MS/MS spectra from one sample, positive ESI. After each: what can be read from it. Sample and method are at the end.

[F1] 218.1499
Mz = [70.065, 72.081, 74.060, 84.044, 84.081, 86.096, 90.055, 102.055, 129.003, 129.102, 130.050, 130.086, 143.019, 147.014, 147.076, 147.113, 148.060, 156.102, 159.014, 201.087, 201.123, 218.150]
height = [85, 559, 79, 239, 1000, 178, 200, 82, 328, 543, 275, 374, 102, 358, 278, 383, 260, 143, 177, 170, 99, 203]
ion = ["C4H8N+", "C4H10N+", "C3H8NO+", "C4H6NO+", "C5H10N+", "C5H12N+", "C3H8NO2+", "C4H8NO2+", "", "", "C5H8NO3+ loss of C4H12N2", "C6H12NO2+ loss of C3H8N2O", "", "", "C5H11N2O3+ loss of C4H9N", "C6H15N2O2+ loss of C3H5NO", "", "C8H14NO2+ loss of CH6N2O", "", "", "C9H17N2O3+ loss of NH3", "precursor"]
Annotation: The ion is C9H20N3O3+. Class: Carboxylic acids and derivatives. (p = 1.00). It comes off at 0.3 min.

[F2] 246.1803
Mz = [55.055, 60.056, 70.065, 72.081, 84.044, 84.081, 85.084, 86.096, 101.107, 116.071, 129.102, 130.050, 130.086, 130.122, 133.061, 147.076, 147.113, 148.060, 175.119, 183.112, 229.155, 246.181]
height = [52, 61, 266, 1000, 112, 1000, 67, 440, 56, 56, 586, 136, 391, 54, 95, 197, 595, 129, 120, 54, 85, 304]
ion = ["C4H7+", "", "C4H8N+", "C4H10N+", "C4H6NO+", "C5H10N+", "", "C5H12N+", "C5H13N2+", "C5H10NO2+", "", "C5H8NO3+", "C6H12NO2+", "C7H16NO+", "C4H9N2O3+", "C5H11N2O3+ loss of C6H13N", "C6H15N2O2+ loss of C5H9NO", "", "", "C9H15N2O2+ loss of C2H9NO", "C11H21N2O3+ loss of NH3", "precursor"]
Annotation: Likely formula C11H23N3O3 ([M+H]+, ion C11H24N3O3+). Class: Carboxylic acids and derivatives. (p = 0.95). It comes off at 0.3 min.
Structure candidates for C11H23N3O3 [M+H]+, most likely first: Valyllysine, CC(C)C(N)C(=O)NC(CCCCN)C(=O)O 0.39; Lysylvaline, CC(C)C(NC(=O)C(N)CCCCN)C(=O)O 0.05; none of these 0.56

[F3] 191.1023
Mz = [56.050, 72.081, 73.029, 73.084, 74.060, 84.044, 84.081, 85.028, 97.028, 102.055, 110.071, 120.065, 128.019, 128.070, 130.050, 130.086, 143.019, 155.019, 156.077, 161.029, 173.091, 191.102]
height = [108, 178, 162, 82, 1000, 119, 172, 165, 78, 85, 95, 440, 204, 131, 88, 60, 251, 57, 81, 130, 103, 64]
ion = ["C3H6N+", "C4H10N+", "C3H5O2+", "", "C3H8NO+", "C4H6NO+", "C5H10N+", "C4H5O2+", "C5H5O2+ loss of C2H10N2O2", "C4H8NO2+ loss of C3H7NO2", "", "", "", "C6H10NO2+ loss of CH5NO2", "C5H8NO3+ loss of C2H7NO", "C6H12NO2+ loss of CH3NO2", "", "", "", "", "C7H13N2O3+ loss of H2O", "precursor"]
Annotation: Likely formula C7H14N2O4 ([M+H]+, ion C7H15N2O4+). Class: Carboxylic acids and derivatives. (p = 0.96). It comes off at 0.3 min.
Structure candidates for C7H14N2O4 [M+H]+, most likely first: alanyl-threonine, CC(N)C(=O)NC(C(=O)O)C(C)O 0.41; none of these 0.59

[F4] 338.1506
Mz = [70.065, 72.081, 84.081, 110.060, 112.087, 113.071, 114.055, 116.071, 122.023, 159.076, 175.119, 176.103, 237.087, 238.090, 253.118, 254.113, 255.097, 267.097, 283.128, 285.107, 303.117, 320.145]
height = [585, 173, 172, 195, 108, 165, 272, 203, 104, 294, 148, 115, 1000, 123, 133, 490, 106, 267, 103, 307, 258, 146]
ion = ["C4H8N+", "C4H10N+", "C5H10N+", "C6H8NO+", "C5H10N3+", "C5H9N2O+", "C5H8NO2+", "C5H10NO2+", "C6H4NO2+", "C6H11N2O3+", "", "C6H14N3O3+", "C11H13N2O4+", "", "C12H17N2O4+ loss of C4H4FN", "C11H16N3O4+ loss of C5H5F", "", "", "", "", "", ""]
Annotation: C16H21FN3O4+ fits the precursor and fragments; [M+H]+ of C16H20FN3O4. Structure not assigned. It comes off at 0.3 min.

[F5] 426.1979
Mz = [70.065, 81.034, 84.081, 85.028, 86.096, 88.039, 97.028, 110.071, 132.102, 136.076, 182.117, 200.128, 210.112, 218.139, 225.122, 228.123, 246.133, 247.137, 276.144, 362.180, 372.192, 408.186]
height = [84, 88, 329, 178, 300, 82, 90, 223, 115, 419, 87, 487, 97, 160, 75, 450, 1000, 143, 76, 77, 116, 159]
ion = ["C4H8N+", "C5H5O+", "C5H10N+", "C4H5O2+", "C5H12N+", "C3H6NO2+", "C5H5O2+", "", "C6H14NO2+", "", "C10H16NO2+", "C10H18NO3+", "C11H16NO3+", "C10H20NO4+", "", "C11H18NO4+", "C11H20NO5+", "", "C12H22NO6+", "C16H28NO8+ loss of CH2O2 + H2O", "", "C17H30NO10+ loss of H2O"]
Annotation: Likely formula C17H31NO11 ([M+H]+, ion C17H32NO11+). (p = 0.90). It comes off at 0.4 min.

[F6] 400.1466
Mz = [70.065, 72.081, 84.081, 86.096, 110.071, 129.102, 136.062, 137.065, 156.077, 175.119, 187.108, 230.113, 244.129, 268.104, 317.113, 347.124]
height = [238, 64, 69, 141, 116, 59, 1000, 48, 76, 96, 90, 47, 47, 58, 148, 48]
ion = ["C4H8N+", "C4H10N+", "C5H10N+", "C5H12N+", "C5H8N3+", "", "C5H6N5+", "", "C6H10N3O2+", "C6H15N4O2+", "C8H15N2O3+", "C9H16N3O4+", "C10H18N3O4+", "C10H14N5O4+", "C14H15N5O4+•", ""]
Annotation: Likely formula C15H21N5O8 ([M+H]+, ion C15H22N5O8+). Class: Purine nucleosides. (p = 0.94). It comes off at 0.4 min.
Structure candidates for C15H21N5O8 [M+H]+, most likely first: Nc1ncnc2c1ncn2C1OC(COC2OC(CO)C(O)C2O)C(O)C1O 0.15; Nc1ncnc2c1ncn2C1OC(CO)C(O)C1OC1OC(CO)C(O)C1O 0.11; Nc1ncnc2c1ncn2C1OC(CO)C(OC2OC(CO)C(O)C2O)C1O 0.04; Nc1ncnc2c1ncn2C1OC(COC2OCC(O)C(O)C2O)C(O)C1O 0.04; OCC1OC(Nc2ncnc3c2ncn3C2OC(CO)C(O)C2O)C(O)C1O 0.03; none of these 0.63

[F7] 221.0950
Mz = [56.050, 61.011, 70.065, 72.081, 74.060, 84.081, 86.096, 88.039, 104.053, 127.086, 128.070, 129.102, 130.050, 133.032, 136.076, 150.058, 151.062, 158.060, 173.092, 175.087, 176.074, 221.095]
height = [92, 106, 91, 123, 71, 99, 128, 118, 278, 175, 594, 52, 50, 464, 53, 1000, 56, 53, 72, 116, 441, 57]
ion = ["C3H6N+", "C2H5S+", "C4H8N+", "C4H10N+", "C3H8NO+", "C5H10N+", "C5H12N+", "C3H6NO2+", "C4H10NS+", "C6H11N2O+ loss of C2H6O2S", "C6H10NO2+ loss of C2H7NOS", "", "C5H8NO3+ loss of C3H9NS", "C5H9O2S+ loss of C3H8N2O", "", "C5H12NO2S+ loss of C3H5NO", "", "", "C7H13N2O3+ loss of CH4S", "", "C7H14NO2S+ loss of CH3NO", "precursor"]
Annotation: Likely formula C8H16N2O3S ([M+H]+, ion C8H17N2O3S+). Class: Carboxylic acids and derivatives. (p = 0.94). It comes off at 0.4 min.
Structure candidates for C8H16N2O3S [M+H]+, most likely first: Alanyl-methionine, CSCCC(NC(=O)C(C)N)C(=O)O 0.19; none of these 0.81

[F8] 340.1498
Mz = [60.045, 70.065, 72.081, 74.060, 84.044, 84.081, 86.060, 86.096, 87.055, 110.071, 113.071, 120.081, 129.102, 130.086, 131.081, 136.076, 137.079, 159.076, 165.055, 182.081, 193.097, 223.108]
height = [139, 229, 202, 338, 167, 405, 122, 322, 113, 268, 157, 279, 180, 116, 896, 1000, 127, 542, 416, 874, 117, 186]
ion = ["C2H6NO+", "C4H8N+", "C4H10N+", "C3H8NO+", "C4H6NO+", "C5H10N+", "C4H8NO+", "C5H12N+", "C3H7N2O+", "C5H8N3+", "C5H9N2O+", "", "", "C6H12NO2+", "C5H11N2O2+", "", "", "C6H11N2O3+", "C9H9O3+", "C9H12NO3+", "C10H13N2O2+", "C11H15N2O3+"]
Annotation: Likely formula C15H21N3O6 ([M+H]+, ion C15H22N3O6+). (p = 0.99). It comes off at 0.5 min.
Structure candidates for C15H21N3O6 [M+H]+, most likely first: Ser-Ala-Tyr, CC(NC(=O)C(N)CO)C(=O)NC(Cc1ccc(O)cc1)C(=O)O 0.15; none of these 0.85

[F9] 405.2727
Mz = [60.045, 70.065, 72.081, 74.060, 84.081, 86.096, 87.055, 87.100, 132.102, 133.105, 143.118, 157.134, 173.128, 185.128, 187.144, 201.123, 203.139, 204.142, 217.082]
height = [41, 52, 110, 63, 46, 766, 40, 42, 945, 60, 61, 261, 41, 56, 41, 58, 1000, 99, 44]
ion = ["C2H6NO+", "C4H8N+", "C4H10N+", "C3H8NO+", "C5H10N+", "C5H12N+", "C3H7N2O+", "", "C6H14NO2+", "", "C7H15N2O+", "C8H17N2O+", "C8H17N2O2+", "C9H17N2O2+", "C9H19N2O2+", "C9H17N2O3+", "C9H19N2O3+", "", "C8H13N2O5+"]
Annotation: The ion is C18H37N4O6+. (p = 0.93). It comes off at 0.6 min.

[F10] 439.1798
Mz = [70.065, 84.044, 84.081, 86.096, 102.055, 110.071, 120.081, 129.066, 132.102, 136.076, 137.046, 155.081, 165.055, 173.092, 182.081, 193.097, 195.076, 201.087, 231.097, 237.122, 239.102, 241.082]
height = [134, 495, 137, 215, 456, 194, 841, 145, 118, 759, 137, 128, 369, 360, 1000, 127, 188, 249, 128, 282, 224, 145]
ion = ["C4H8N+", "C4H6NO+", "C5H10N+", "C5H12N+", "C4H8NO2+", "C5H8N3+", "", "C5H9N2O2+", "C6H14NO2+", "", "C5H5N4O+", "C7H11N2O2+", "C9H9O3+", "C7H13N2O3+", "C9H12NO3+", "C10H13N2O2+", "C9H11N2O3+", "C8H13N2O4+", "C9H15N2O5+", "C12H17N2O3+", "C11H15N2O4+", "C10H13N2O5+"]
Annotation: Likely formula C19H26N4O8 ([M+H]+, ion C19H27N4O8+). (p = 1.00). It comes off at 0.6 min.

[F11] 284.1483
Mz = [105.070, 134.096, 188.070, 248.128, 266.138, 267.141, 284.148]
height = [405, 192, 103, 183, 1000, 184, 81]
ion = ["C8H9+", "C9H12N+", "", "C14H18NO3+ loss of 2 H2O", "C14H20NO4+ loss of H2O", "", "precursor"]
Annotation: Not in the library, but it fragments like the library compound (OCC(O)C(O)C(O)C(CO)NCCc1ccccc1) offset by -2.0157 = -H2. 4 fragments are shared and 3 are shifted. So [M+H]+ of C14H21NO5. Most simply two fewer hydrogens (one more ring or double bond), position undetermined. The formula is firmer than the structure. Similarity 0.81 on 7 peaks. It comes off at 0.9 min.

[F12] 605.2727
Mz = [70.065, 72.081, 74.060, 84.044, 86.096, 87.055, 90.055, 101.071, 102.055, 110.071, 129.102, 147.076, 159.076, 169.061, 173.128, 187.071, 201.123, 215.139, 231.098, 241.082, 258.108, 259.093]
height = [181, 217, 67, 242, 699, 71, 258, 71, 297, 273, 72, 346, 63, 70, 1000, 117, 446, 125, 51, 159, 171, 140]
ion = ["C4H8N+", "C4H10N+", "C3H8NO+", "C4H6NO+", "C5H12N+", "C3H7N2O+", "C3H8NO2+", "C4H9N2O+", "C4H8NO2+", "C5H8N3+", "", "C5H11N2O3+", "C6H11N2O3+", "C7H9N2O3+", "C8H17N2O2+", "C7H11N2O4+", "C9H17N2O3+", "C10H19N2O3+", "C9H15N2O5+", "C10H13N2O5+", "C10H16N3O5+", ""]
Annotation: Likely formula C24H40N6O12 ([M+H]+, ion C24H41N6O12+). Class: Polypeptides. (p = 0.97). It comes off at 1.2 min.

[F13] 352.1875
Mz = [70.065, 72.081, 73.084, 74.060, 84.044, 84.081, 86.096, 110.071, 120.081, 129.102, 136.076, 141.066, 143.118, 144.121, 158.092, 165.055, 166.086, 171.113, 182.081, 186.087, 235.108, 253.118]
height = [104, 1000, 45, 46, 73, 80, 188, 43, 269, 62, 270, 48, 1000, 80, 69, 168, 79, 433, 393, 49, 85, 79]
ion = ["C4H8N+", "C4H10N+", "", "C3H8NO+", "C4H6NO+", "C5H10N+", "C5H12N+", "C5H8N3+", "", "", "", "C6H9N2O2+", "C7H15N2O+", "", "C6H12N3O2+", "C9H9O3+", "C9H12NO2+", "C8H15N2O2+", "C9H12NO3+", "C7H12N3O3+", "C12H15N2O3+", "C12H17N2O4+ loss of C5H9NO"]
Annotation: Likely formula C17H25N3O5 ([M+H]+, ion C17H26N3O5+). Class: Polypeptides. (p = 0.95). It comes off at 1.3 min.
Structure candidates for C17H25N3O5 [M+H]+, most likely first: Ala-Val-Tyr, CC(N)C(=O)NC(C(=O)NC(Cc1ccc(O)cc1)C(=O)O)C(C)C 0.51; Val-Ala-Tyr, CC(NC(=O)C(N)C(C)C)C(=O)NC(Cc1ccc(O)cc1)C(=O)O 0.10; Gly-Leu-Tyr, CC(C)CC(NC(=O)CN)C(=O)NC(Cc1ccc(O)cc1)C(=O)O 0.08; none of these 0.31

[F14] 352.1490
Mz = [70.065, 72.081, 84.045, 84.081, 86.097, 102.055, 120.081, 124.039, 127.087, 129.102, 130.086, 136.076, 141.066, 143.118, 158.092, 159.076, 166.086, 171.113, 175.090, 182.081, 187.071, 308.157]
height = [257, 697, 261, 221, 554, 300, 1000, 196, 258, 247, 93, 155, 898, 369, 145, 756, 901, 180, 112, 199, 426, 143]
ion = ["C4H8N+", "C4H10N+", "C4H6NO+", "C5H10N+", "C5H12N+", "C4H8NO2+", "", "C6H6NO2+", "", "", "", "", "C6H9N2O2+", "C7H15N2O+", "", "C6H11N2O3+", "C9H12NO2+", "C8H15N2O2+", "", "", "C7H11N2O4+", ""]
Annotation: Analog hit: Glu-Val-Phe | CC(C)C(NC(=O)C(N)CCC(=O)O)C(=O)NC(Cc1ccccc1)C(=O)O | [M+H]+ | delta -42.0470 | -C3H6. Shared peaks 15, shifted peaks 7. Formula C16H21N3O6, [M+H]+. The scaffold is a hypothesis. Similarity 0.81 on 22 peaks. It comes off at 1.4 min.

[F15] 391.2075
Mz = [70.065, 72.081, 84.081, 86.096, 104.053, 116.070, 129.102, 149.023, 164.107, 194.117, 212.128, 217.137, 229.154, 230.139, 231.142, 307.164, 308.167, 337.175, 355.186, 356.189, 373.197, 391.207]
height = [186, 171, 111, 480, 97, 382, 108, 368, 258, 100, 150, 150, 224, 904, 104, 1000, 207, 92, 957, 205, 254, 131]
ion = ["C4H8N+", "C4H10N+", "C5H10N+", "C5H12N+", "", "C5H10NO2+", "", "C8H5O3+", "C10H14NO+", "C11H16NO2+", "C11H18NO3+", "", "C11H21N2O3+", "C11H20NO4+", "", "C16H23N2O4+ loss of CH8O4", "", "C17H25N2O5+ loss of 3 H2O", "C17H27N2O6+ loss of 2 H2O", "", "C17H29N2O7+ loss of H2O", "precursor"]
Annotation: Likely formula C17H30N2O8 ([M+H]+, ion C17H31N2O8+). Class: Carboxylic acids and derivatives. (p = 0.94). It comes off at 1.4 min.
Structure candidates for C17H30N2O8 [M+H]+, most likely first: CC(C)CC(NCC(=O)C(O)C(O)C(O)CO)C(=O)N1CCCC1C(=O)O (in silico) 0.15; none of these 0.85

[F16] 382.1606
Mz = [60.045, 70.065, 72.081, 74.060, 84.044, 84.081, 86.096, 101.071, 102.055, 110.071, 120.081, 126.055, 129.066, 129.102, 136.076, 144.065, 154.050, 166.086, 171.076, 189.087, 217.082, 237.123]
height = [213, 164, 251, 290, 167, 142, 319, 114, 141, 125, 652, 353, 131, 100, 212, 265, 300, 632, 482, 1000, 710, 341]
ion = ["C2H6NO+", "C4H8N+", "C4H10N+", "C3H8NO+", "C4H6NO+", "C5H10N+", "C5H12N+", "C4H9N2O+", "C4H8NO2+", "C5H8N3+", "", "C6H8NO2+", "C5H9N2O2+", "", "", "C6H10NO3+", "C7H8NO3+", "C9H12NO2+", "C7H11N2O3+", "C7H13N2O4+", "C8H13N2O5+", "C12H17N2O3+"]
Annotation: Likely formula C17H23N3O7 ([M+H]+, ion C17H24N3O7+). (p = 0.99). It comes off at 1.5 min.
Structure candidates for C17H23N3O7 [M+H]+, most likely first: Ser-Glu-Phe, NC(CO)C(=O)NC(CCC(=O)O)C(=O)NC(Cc1ccccc1)C(=O)O 0.48; none of these 0.52

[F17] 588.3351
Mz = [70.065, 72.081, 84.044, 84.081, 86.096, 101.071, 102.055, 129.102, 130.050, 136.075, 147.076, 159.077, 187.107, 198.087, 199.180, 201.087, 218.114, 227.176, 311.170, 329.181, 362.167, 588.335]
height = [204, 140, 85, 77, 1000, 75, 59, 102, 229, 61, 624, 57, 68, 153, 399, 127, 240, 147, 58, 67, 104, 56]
ion = ["C4H8N+", "C4H10N+", "C4H6NO+", "C5H10N+", "C5H12N+", "C4H9N2O+", "C4H8NO2+", "", "C5H8NO3+", "", "C5H11N2O3+", "C6H11N2O3+", "C8H15N2O3+", "C8H12N3O3+", "C11H23N2O+", "C8H13N2O4+", "C8H16N3O4+", "C12H23N2O2+", "", "", "C13H24N5O7+", "precursor"]
Annotation: Likely formula C25H45N7O9 ([M+H]+, ion C25H46N7O9+). Class: Polypeptides. (p = 0.91). It comes off at 1.5 min.

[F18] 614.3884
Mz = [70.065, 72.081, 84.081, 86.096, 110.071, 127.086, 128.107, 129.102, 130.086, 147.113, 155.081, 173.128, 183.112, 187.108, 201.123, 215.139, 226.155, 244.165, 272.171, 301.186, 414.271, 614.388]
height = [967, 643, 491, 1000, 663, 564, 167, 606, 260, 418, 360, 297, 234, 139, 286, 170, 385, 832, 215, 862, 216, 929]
ion = ["C4H8N+", "C4H10N+", "C5H10N+", "C5H12N+", "C5H8N3+", "C6H11N2O+", "C7H14NO+", "", "C6H12NO2+", "C6H15N2O2+", "C7H11N2O2+", "C8H17N2O2+", "C9H15N2O2+", "C8H15N2O3+", "C9H17N2O3+", "C10H19N2O3+", "C11H20N3O2+", "C11H22N3O3+", "C11H22N5O3+", "C13H25N4O4+", "C19H36N5O5+", "precursor"]
Annotation: Likely formula C28H51N7O8 ([M+H]+, ion C28H52N7O8+). Class: Polypeptides. (p = 0.97). It comes off at 1.6 min.
Structure candidates for C28H51N7O8 [M+H]+, most likely first: CC(C)CC(NC(=O)C(NC(=O)C(N)C(C)C)C(C)O)C(=O)NCC(=O)N1CCCC1C(=O)NC(CCCCN)C(=O)O (in silico) 0.14; none of these 0.86

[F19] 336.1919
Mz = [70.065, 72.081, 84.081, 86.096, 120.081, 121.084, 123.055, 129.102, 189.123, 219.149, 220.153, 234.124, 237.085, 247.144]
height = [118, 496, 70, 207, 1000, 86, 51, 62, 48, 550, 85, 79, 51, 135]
ion = ["C4H8N+", "C4H10N+", "C5H10N+", "C5H12N+", "", "", "C6H7N2O+", "", "C8H17N2O3+", "C13H19N2O+", "", "C12H16N3O2+", "", "C14H19N2O2+ loss of C3H7NO2"]
Annotation: Likely formula C17H25N3O4 ([M+H]+, ion C17H26N3O4+). (p = 0.99). It comes off at 1.6 min.
Structure candidates for C17H25N3O4 [M+H]+, most likely first: Phe-Val-Ala, CC(NC(=O)C(NC(=O)C(N)Cc1ccccc1)C(C)C)C(=O)O 0.45; Phe-Ala-Val, CC(NC(=O)C(N)Cc1ccccc1)C(=O)NC(C(=O)O)C(C)C 0.08; none of these 0.47

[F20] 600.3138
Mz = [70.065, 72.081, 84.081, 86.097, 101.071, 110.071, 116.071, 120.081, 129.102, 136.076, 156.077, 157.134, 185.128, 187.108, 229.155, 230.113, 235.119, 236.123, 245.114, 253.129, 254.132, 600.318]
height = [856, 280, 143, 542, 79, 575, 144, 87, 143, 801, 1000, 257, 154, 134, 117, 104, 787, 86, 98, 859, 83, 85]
ion = ["C4H8N+", "C4H10N+", "C5H10N+", "C5H12N+", "C4H9N2O+", "C5H8N3+", "C5H10NO2+", "", "", "", "C6H10N3O2+", "C8H17N2O+", "C9H17N2O2+", "C8H15N2O3+", "C11H21N2O3+", "C9H16N3O4+", "C11H15N4O2+", "", "", "", "", "precursor"]
Annotation: Likely formula C29H41N7O7 ([M+H]+, ion C29H42N7O7+). Class: Polypeptides. (p = 1.00). It comes off at 1.7 min.

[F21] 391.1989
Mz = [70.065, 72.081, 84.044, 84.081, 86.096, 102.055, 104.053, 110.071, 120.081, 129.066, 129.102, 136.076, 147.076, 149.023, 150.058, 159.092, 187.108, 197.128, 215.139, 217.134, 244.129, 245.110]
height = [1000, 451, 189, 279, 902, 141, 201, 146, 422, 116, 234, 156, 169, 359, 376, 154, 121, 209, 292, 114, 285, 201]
ion = ["C4H8N+", "C4H10N+", "C4H6NO+", "C5H10N+", "C5H12N+", "C4H8NO2+", "", "C5H8N3+", "", "C5H9N2O2+", "", "", "C5H11N2O3+", "C8H5O3+", "", "C10H11N2+", "C8H15N2O3+", "C10H17N2O2+", "C10H19N2O3+", "C13H17N2O+", "C10H18N3O4+", ""]
Annotation: Likely formula C19H26N4O5 ([M+H]+, ion C19H27N4O5+). (p = 0.97). It comes off at 1.7 min.
Structure candidates for C19H26N4O5 [M+H]+, most likely first: Pro-Phe-Gln, NC(=O)CCC(NC(=O)C(Cc1ccccc1)NC(=O)C1CCCN1)C(=O)O 0.07; Pro-Gln-Phe, NC(=O)CCC(NC(=O)C1CCCN1)C(=O)NC(Cc1ccccc1)C(=O)O 0.06; none of these 0.87

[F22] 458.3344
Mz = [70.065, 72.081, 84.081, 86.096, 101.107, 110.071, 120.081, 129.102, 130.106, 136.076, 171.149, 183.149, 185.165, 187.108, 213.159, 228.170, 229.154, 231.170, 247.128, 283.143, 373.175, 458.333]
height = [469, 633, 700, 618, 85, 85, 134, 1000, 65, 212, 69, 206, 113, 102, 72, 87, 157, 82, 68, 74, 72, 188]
ion = ["C4H8N+", "C4H10N+", "C5H10N+", "C5H12N+", "C5H13N2+", "C5H8N3+", "", "", "", "", "C9H19N2O+", "C10H19N2O+", "C10H21N2O+", "C8H15N2O3+", "C11H21N2O2+", "C11H22N3O2+", "C11H21N2O3+", "C11H23N2O3+", "", "", "", "precursor"]
Annotation: Likely formula C22H43N5O5 ([M+H]+, ion C22H44N5O5+). (p = 0.97). It comes off at 1.8 min.
Structure candidates for C22H43N5O5 [M+H]+, most likely first: CC(C)CC(NC(=O)C(NC(=O)C(NC(=O)C(N)CCCCN)C(C)C)C(C)C)C(=O)O (in silico) 0.06; CCC(C)C(NC(=O)C(NC(=O)C(NC(=O)C(N)CCCCN)C(C)C)C(C)C)C(=O)O (in silico) 0.05; none of these 0.89

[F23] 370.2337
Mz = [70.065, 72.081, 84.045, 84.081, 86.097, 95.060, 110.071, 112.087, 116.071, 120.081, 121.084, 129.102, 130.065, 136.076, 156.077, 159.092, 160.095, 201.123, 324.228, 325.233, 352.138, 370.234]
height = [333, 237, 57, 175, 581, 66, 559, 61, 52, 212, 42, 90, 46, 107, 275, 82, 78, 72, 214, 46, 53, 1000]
ion = ["C4H8N+", "C4H10N+", "C4H6NO+", "C5H10N+", "C5H12N+", "C5H7N2+", "C5H8N3+", "C5H10N3+", "C5H10NO2+", "", "", "", "C9H8N+", "", "C6H10N3O2+", "C10H11N2+", "", "C9H17N2O3+", "C17H30N3O3+ loss of CH2O2", "", "", "precursor"]
Annotation: Formula C18H31N3O5 ([M+H]+), rings plus double bonds: 5. No structure assigned. It comes off at 2.1 min.

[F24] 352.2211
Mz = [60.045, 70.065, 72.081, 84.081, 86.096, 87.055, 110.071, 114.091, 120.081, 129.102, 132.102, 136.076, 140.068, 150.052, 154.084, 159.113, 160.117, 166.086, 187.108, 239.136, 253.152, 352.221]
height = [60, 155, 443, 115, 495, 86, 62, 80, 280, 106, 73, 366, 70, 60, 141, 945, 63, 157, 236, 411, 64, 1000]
ion = ["C2H6NO+", "C4H8N+", "C4H10N+", "C5H10N+", "C5H12N+", "C3H7N2O+", "C5H8N3+", "C6H12NO+", "", "", "C6H14NO2+", "", "C5H11NNaO2+", "C6H9NNaO2+", "C6H13NNaO2+", "C7H15N2O2+", "", "C9H12NO2+", "C8H15N2O3+", "C10H20N2NaO3+", "C11H22N2NaO3+ loss of C5H9NO", "precursor"]
Annotation: Likely formula C16H31N3O4 ([M+Na]+, ion C16H31N3NaO4+). (p = 0.93). It comes off at 2.1 min.

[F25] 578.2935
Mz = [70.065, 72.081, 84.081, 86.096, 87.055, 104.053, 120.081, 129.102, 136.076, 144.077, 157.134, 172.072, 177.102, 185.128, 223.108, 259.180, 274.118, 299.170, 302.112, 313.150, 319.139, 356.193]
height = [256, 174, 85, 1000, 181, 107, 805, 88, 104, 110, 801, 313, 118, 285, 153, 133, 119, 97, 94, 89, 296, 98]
ion = ["C4H8N+", "C4H10N+", "C5H10N+", "C5H12N+", "C3H7N2O+", "", "", "", "", "C5H10N3O2+", "C8H17N2O+", "C6H10N3O3+", "C10H13N2O+", "C9H17N2O2+", "C11H15N2O3+", "C16H23N2O+", "C14H16N3O3+", "", "", "C13H21N4O5+", "", "C15H26N5O5+"]
Annotation: Likely formula C26H39N7O8 ([M+H]+, ion C26H40N7O8+). Class: Polypeptides. (p = 0.91). It comes off at 2.1 min.

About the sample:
Sample origin: Mus musculus
MS platform: Q Exactive
Preparation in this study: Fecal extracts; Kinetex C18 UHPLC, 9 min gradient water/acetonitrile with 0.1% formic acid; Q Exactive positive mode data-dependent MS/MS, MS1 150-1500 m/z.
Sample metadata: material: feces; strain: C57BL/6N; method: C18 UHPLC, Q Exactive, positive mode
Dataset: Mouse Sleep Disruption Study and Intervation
Tags: Sleep Disruption
